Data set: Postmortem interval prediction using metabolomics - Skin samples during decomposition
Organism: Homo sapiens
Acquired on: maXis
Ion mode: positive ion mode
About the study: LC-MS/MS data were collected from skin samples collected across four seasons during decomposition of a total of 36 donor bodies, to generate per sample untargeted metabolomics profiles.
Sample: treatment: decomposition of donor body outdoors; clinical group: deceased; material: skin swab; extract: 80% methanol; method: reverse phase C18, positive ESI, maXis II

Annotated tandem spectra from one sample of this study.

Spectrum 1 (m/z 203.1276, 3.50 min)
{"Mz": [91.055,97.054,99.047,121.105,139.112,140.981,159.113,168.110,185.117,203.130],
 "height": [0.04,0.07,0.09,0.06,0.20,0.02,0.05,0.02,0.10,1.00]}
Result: Likely formula C10H18O4 ([M+H]+, ion C10H19O4+).
Ranked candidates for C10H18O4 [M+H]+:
- Sebacic acid, O=C(O)CCCCCCCCC(=O)O: 45%
- something else: 55%
Assigned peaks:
- m/z 91.055 C7H7+
- m/z 139.112 C9H15O+ loss of CH2O2 + H2O
- m/z 185.117 C10H17O3+ loss of H2O
- m/z 203.130 C10H19O4+ precursor

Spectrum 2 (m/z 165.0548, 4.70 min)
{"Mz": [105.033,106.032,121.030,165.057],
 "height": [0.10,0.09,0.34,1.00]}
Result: Composition C9H9O3+; not identified further.
Assigned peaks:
- m/z 105.033 C7H5O+ loss of C2H4O2
- m/z 121.030 C7H5O2+ loss of C2H4O
- m/z 165.057 C9H9O3+ precursor

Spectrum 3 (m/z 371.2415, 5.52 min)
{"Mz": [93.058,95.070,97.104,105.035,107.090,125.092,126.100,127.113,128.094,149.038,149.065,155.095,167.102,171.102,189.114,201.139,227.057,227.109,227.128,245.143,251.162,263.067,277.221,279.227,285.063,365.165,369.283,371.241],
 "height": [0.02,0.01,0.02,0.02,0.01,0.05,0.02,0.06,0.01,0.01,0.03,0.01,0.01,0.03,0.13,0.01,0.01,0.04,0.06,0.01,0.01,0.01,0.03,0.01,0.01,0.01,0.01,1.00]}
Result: Composition C20H35O6+; not identified further. This ion alone may not settle the call.
Assigned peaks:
- m/z 105.035 C7H5O+
- m/z 127.113 C8H15O+
- m/z 171.102 C9H15O3+
- m/z 189.114 C9H17O4+
- m/z 227.128 C12H19O4+
- m/z 251.162 C15H23O3+
- m/z 371.241 C20H35O6+ precursor

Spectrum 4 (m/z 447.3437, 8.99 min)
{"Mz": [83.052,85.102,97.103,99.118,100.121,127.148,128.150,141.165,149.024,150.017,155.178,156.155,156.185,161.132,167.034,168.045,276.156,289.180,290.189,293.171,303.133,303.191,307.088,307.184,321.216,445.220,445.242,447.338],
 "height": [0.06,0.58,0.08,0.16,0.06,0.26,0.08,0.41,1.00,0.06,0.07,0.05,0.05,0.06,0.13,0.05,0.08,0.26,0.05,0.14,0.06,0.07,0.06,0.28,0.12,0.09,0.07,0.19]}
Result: Composition C28H47O4+; not identified further.
Assigned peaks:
- m/z 85.102 C6H13+
- m/z 99.118 C7H15+
- m/z 127.148 C9H19+
- m/z 141.165 C10H21+
- m/z 149.024 C8H5O3+
- m/z 155.178 C11H23+
- m/z 161.132 C12H17+
- m/z 167.034 C8H7O4+
- m/z 289.180 C18H25O3+
